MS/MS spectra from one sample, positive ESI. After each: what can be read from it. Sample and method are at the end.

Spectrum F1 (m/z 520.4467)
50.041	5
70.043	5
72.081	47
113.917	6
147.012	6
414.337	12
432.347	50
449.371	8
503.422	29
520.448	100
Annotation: Likely formula C31H57N3O3 ([M+H]+, ion C31H58N3O3+). Retention time: 223 s.
Chance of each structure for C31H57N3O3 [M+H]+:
CC(CCC(=O)NCCCNCCCCN)C1CCC2C3CC(O)C4CC(O)CCC4(C)C3CCC12C (in silico) 13%
CC(CCC(=O)NCCCCNCCCN)C1CCC2C3CCC4CC(O)CCC4(C)C3CC(O)C12C (in silico) 6%
CC(CCC(=O)NCCCNCCCCN)C1CCC2C3C(O)CC4CC(O)CCC4(C)C3CCC12C (in silico) 3%
none of these 78%
Peaks:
520.448: C31H58N3O3+ (precursor)
503.422: C31H55N2O3+ (NH3 lost)
432.347: C27H46NO3+ (C4H12N2 lost)
72.081: C4H10N+

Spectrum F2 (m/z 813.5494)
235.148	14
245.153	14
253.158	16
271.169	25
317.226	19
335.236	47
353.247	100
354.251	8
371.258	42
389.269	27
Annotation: Composition C48H77O10+; not identified further. Retention time: 278 s.
Chance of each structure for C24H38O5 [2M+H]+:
3-alpha-7-beta-12-keto, CC(CCC(=O)O)C1CCC2C3C(O)CC4CC(O)CCC4(C)C3CC(=O)C12C 30%
none of these 70%
Peaks:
389.269: C24H37O4+
371.258: C24H35O3+
353.247: C24H33O2+
335.236: C24H31O+
317.226: C24H29+
271.169: C18H23O2+
253.158: C18H21O+
245.153: C16H21O2+
235.148: C18H19+

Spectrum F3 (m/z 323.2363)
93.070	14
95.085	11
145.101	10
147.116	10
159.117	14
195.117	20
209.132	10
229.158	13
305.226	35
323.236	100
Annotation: Composition C23H31O+; not identified further. Retention time: 264 s.
Peaks:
323.236: C23H31O+ (precursor)
305.226: C23H29+ (H2O lost)
229.158: C16H21O+ (C7H10 lost)
209.132: C16H17+
195.117: C15H15+
159.117: C12H15+
147.116: C11H15+
145.101: C11H13+
95.085: C7H11+
93.070: C7H9+

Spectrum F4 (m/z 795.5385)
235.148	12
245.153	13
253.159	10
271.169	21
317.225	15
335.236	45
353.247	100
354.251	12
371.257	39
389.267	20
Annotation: Composition C48H75O9+; not identified further. Another ion of the same compound would help confirm this. Retention time: 279 s.
Peaks:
389.267: C24H37O4+
371.257: C24H35O3+
353.247: C24H33O2+
335.236: C24H31O+
317.225: C24H29+
271.169: C18H23O2+
253.159: C18H21O+
245.153: C16H21O2+
235.148: C18H19+

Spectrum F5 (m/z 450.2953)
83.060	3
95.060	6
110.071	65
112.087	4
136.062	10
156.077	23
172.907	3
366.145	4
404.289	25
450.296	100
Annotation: Likely formula C24H39N3O5 ([M+H]+, ion C24H40N3O5+). Retention time: 233 s.
Peaks:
450.296: C24H40N3O5+ (precursor)
404.289: C23H38N3O3+ (CH2O2 lost)
156.077: C6H10N3O2+
112.087: C5H10N3+
110.071: C5H8N3+
95.060: C5H7N2+
83.060: C4H7N2+

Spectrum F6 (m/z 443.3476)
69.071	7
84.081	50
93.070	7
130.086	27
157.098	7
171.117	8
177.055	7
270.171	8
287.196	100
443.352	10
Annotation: Ion formula probably C24H47N2O5+. Another ion of the same compound would help confirm this. Retention time: 256 s.
Peaks:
443.352: C24H47N2O5+ (precursor)
287.196: C14H27N2O4+
270.171: C14H24NO4+
177.055: C10H9O3+
171.117: C13H15+
130.086: C6H12NO2+
93.070: C7H9+
84.081: C5H10N+
69.071: C5H9+

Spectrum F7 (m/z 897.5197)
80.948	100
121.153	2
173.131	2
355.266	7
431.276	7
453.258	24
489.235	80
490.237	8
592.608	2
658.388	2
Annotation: Not annotated. Retention time: 297 s.

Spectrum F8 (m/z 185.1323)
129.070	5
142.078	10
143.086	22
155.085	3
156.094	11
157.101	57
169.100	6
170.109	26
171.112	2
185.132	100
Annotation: Composition C14H17+; not identified further. Retention time: 276 s.
Peaks:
185.132: C14H17+ (precursor)
170.109: C13H14+•
169.100: C13H13+ (CH4 lost)
157.101: C12H13+ (C2H4 lost)
156.094: C12H12+•
155.085: C12H11+ (C2H6 lost)
143.086: C11H11+ (C3H6 lost)
142.078: C11H10+•
129.070: C10H9+ (C4H8 lost)

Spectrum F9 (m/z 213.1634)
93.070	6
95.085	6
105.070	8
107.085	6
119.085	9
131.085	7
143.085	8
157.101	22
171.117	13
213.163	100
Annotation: Composition C16H21+; not identified further. Retention time: 257 s.
Peaks:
213.163: C16H21+ (precursor)
171.117: C13H15+ (C3H6 lost)
157.101: C12H13+ (C4H8 lost)
143.085: C11H11+ (C5H10 lost)
131.085: C10H11+ (C6H10 lost)
119.085: C9H11+ (C7H10 lost)
107.085: C8H11+
105.070: C8H9+
95.085: C7H11+
93.070: C7H9+

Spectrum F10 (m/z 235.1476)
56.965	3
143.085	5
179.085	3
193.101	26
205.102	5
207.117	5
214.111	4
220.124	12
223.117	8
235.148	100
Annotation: Composition C18H19+; not identified further. Another ion of the same compound would help confirm this. Retention time: 277 s.
Peaks:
235.148: C18H19+ (precursor)
220.124: C17H16+•
207.117: C16H15+ (C2H4 lost)
205.102: C16H13+ (C2H6 lost)
193.101: C15H13+ (C3H6 lost)
179.085: C14H11+ (C4H8 lost)
143.085: C11H11+ (C7H8 lost)

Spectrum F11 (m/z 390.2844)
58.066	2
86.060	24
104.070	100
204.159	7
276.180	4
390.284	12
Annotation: Ion formula probably C20H40NO6+. Another ion of the same compound would help confirm this. Retention time: 219 s.
Peaks:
390.284: C20H40NO6+ (precursor)
204.159: C10H22NO3+

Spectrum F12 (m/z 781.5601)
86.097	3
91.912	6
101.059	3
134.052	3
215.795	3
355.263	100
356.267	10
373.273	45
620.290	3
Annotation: Composition C48H77O8+; not identified further. Retention time: 259 s.
Peaks:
373.273: C24H37O3+
355.263: C24H35O2+

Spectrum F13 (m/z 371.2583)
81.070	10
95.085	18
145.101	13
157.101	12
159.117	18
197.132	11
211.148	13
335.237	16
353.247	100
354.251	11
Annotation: Unassigned. Retention time: 237 s.

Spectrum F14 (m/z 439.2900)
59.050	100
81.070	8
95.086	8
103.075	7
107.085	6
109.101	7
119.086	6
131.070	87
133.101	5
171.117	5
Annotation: Likely formula C21H42O9 ([M+H]+, ion C21H43O9+). Retention time: 256 s.
Chance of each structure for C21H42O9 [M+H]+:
CC(O)COC(C)COC(C)COC(C)COC(C)COC(C)COC(C)C(=O)O (in silico) 17%
CC(O)COC(C)COC(C)COC(C)COC(C)COC(C)COCCC(=O)O 8%
none of these 75%
Peaks:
171.117: C13H15+
133.101: C10H13+
131.070: C6H11O3+
119.086: C9H11+
109.101: C8H13+
107.085: C8H11+
103.075: C5H11O2+
95.086: C7H11+
81.070: C6H9+
59.050: C3H7O+

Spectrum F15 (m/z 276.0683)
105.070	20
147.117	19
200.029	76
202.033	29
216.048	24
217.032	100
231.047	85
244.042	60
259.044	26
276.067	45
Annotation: Composition C14H14NO3S+; not identified further. Retention time: 254 s.
Peaks:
276.067: C14H14NO3S+ (precursor)
244.042: C13H10NO2S+ (CH4O lost)
231.047: C13H11O2S+ (CH3NO lost)
217.032: C12H9O2S+ (C2H5NO lost)
216.048: C12H10NOS+ (C2H4O2 lost)
202.033: C11H8NOS+ (C3H6O2 lost)
200.029: C12H8OS+•
105.070: C8H9+

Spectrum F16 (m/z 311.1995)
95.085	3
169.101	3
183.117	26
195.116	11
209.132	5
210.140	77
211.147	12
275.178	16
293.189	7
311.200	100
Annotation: Ion formula probably C21H27O2+. Retention time: 278 s.
Peaks:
311.200: C21H27O2+ (precursor)
293.189: C21H25O+ (H2O lost)
275.178: C21H23+ (2 H2O lost)
210.140: C16H18+•
209.132: C16H17+
195.116: C15H15+
183.117: C14H15+
169.101: C13H13+
95.085: C7H11+

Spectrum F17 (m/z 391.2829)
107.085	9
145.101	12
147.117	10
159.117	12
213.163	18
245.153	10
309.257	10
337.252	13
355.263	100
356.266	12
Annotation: cholic acid, C24H40O5, [M+H-H2O]+, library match (level 2). SMILES CC(CCC(=O)O)C1CCC2C3C(O)CC4CC(O)CCC4(C)C3CC(O)C12C Ambiguous: 1,3,12-Trihydroxycholan-24-oic acid (CC(CCC(=O)O)C1CCC2C3CCC4CC(O)CC(O)C4(C)C3CC(O)C12C) fits too. Retention time: 297 s.
Peaks:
355.263: C24H35O2+ (2 H2O lost)
337.252: C24H33O+ (3 H2O lost)
309.257: C23H33+ (CH6O4 lost)
245.153: C16H21O2+
213.163: C16H21+
159.117: C12H15+
147.117: C11H15+
145.101: C11H13+
107.085: C8H11+

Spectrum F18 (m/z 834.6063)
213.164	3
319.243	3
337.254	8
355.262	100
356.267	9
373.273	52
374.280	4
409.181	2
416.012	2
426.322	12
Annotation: Composition C48H84NO10+; not identified further. Retention time: 298 s.
Peaks:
426.322: C24H44NO5+
373.273: C24H37O3+
355.262: C24H35O2+

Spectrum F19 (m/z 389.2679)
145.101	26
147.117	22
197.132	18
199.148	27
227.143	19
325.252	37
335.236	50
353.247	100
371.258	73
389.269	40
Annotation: C24H40O6, seen as [M+H-2H2O]+. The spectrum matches 3alpha,6beta,7beta,12alpha-Tetrahydroxy-5beta-cholan-24-oic Acid, CC(CCC(=O)O)C1CCC2C3C(O)C(O)C4CC(O)CCC4(C)C3CC(O)C12C (MSI level 2). Retention time: 260 s.
Peaks:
389.269: C24H37O4+ (precursor)
371.258: C24H35O3+ (H2O lost)
353.247: C24H33O2+ (2 H2O lost)
335.236: C24H31O+ (3 H2O lost)
325.252: C23H33O+ (CH2O2 + H2O lost)
227.143: C16H19O+
199.148: C15H19+
197.132: C15H17+
147.117: C11H15+
145.101: C11H13+

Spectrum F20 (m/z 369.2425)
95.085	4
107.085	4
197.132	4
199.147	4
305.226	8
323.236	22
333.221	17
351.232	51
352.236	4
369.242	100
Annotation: Likely formula C24H36O5 ([M+H-2H2O]+, ion C24H33O3+). Retention time: 269 s.
Peaks:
369.242: C24H33O3+ (precursor)
351.232: C24H31O2+ (H2O lost)
333.221: C24H29O+ (2 H2O lost)
323.236: C23H31O+ (CH2O2 lost)
305.226: C23H29+ (CH2O2 + H2O lost)
199.147: C15H19+
197.132: C15H17+
107.085: C8H11+
95.085: C7H11+

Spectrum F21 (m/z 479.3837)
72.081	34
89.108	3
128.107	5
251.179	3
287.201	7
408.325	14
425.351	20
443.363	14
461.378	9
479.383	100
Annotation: Formula C28H50N2O4, ion [M+H]+. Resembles Putrescine-CA (CC(CCC(=O)NCCCCN)C1CCC2C3C(O)CC4CC(O)CCC4(C)C3CC(O)C12C) but not peak for peak; possibly an isomer. Retention time: 245 s.
Peaks:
479.383: C28H51N2O4+ (precursor)
443.363: C28H47N2O2+ (2 H2O lost)
425.351: C28H45N2O+ (3 H2O lost)
408.325: C28H42NO+ (H9NO3 lost)
128.107: C7H14NO+
89.108: C4H13N2+
72.081: C4H10N+

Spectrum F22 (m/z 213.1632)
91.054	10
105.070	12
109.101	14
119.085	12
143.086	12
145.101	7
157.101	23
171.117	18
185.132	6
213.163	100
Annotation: Composition C16H21+; not identified further. Possibly an in-source product of F17. Retention time: 295 s.
Peaks:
213.163: C16H21+ (precursor)
185.132: C14H17+ (C2H4 lost)
171.117: C13H15+ (C3H6 lost)
157.101: C12H13+ (C4H8 lost)
145.101: C11H13+ (C5H8 lost)
143.086: C11H11+ (C5H10 lost)
119.085: C9H11+ (C7H10 lost)
109.101: C8H13+
105.070: C8H9+
91.054: C7H7+

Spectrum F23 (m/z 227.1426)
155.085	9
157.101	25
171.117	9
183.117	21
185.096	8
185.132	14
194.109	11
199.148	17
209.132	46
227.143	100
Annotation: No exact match. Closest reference: Dehydrocostus lactone, C=C1C(=O)OC2C1CCC(=C)C1CCC(=C)C12 ([M+H-H2O]+ 213.1274), shifted by +14.0157 (+CH2). Ion formula C16H19O+. Most simply one more CH2 (methylated form or homolog), position undetermined. The scaffold is a hypothesis. Retention time: 278 s.
Peaks:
227.143: C16H19O+ (precursor)
209.132: C16H17+ (H2O lost)
199.148: C15H19+ (CO lost)
194.109: C15H14+•
185.132: C14H17+ (C2H2O lost)
185.096: C13H13O+ (C3H6 lost)
183.117: C14H15+ (C2H4O lost)
171.117: C13H15+ (C3H4O lost)
157.101: C12H13+ (C4H6O lost)
155.085: C12H11+ (C4H8O lost)

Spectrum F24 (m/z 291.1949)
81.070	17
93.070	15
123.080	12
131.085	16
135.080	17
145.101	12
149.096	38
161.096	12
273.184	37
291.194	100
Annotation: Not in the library, but it fragments like 8-[3-oxo-2-[(E)-pent-2-enyl]cyclopenten-1-yl]octanoic acid (CCC=CCC1=C(CCCCCCCC(=O)O)CCC1=O) offset by -2.0157 = -H2. Formula C18H26O3, [M+H]+. Probably two fewer hydrogens (one more ring or double bond); the site is not known. Treat the relationship as a lead only. Retention time: 223 s.
Peaks:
291.194: C18H27O3+ (precursor)
273.184: C18H25O2+ (H2O lost)
161.096: C11H13O+
149.096: C10H13O+
145.101: C11H13+
135.080: C9H11O+
131.085: C10H11+
123.080: C8H11O+
93.070: C7H9+
81.070: C6H9+

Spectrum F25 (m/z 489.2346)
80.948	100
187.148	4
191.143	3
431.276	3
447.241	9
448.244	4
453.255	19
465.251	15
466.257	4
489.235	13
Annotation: Unassigned. Retention time: 299 s.

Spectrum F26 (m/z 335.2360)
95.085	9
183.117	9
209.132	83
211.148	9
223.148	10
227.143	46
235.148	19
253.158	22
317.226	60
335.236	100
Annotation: Ion formula probably C24H31O+. Retention time: 277 s.
Peaks:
335.236: C24H31O+ (precursor)
317.226: C24H29+ (H2O lost)
253.158: C18H21O+ (C6H10 lost)
235.148: C18H19+
227.143: C16H19O+
223.148: C17H19+
211.148: C16H19+
209.132: C16H17+
183.117: C14H15+
95.085: C7H11+

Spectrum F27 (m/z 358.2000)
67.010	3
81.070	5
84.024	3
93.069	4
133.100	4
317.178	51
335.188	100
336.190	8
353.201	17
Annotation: Unknown. Retention time: 287 s.

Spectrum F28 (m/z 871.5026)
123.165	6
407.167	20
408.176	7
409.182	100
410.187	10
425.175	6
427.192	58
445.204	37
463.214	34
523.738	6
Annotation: No confident match or formula. Retention time: 298 s.

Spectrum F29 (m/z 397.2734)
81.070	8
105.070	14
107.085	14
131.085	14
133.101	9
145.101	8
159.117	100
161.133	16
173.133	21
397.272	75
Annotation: Ion formula probably C26H37O3+. Retention time: 290 s.
Peaks:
397.272: C26H37O3+ (precursor)
173.133: C13H17+
161.133: C12H17+
159.117: C12H15+
145.101: C11H13+
133.101: C10H13+
131.085: C10H11+
107.085: C8H11+
105.070: C8H9+
81.070: C6H9+

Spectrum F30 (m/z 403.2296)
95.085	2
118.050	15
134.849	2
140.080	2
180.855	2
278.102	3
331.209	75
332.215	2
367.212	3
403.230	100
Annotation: Likely formula C18H36O8 ([M+Na]+, ion C18H36NaO8+). Retention time: 234 s.
Chance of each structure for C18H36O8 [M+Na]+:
CCC(C)COCCOCCOCCOCCOCCOCCC(=O)O 30%
CCCCCOCCOCCOCCOCCOCCOCCC(=O)O 30%
none of these 40%
Peaks:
403.230: C18H36NaO8+ (precursor)
331.209: C15H32NaO6+ (C3H4O2 lost)

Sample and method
Organism or sample type: Mus musculus
Acquired on: Q Exactive
Preparation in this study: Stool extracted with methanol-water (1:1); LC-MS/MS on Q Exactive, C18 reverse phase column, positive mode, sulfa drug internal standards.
Sample metadata: latitude and longitude as deposited: 42.06 N, 87.67 W; time: surgery; extract: methanol-water (1:1); material: stool; strain: C57BL/6N; method: C18 reverse phase, positive mode, Q Exactive; sleep: sleep deprivation; treatment: BBS (control)
Title: ONR Primary - Stool
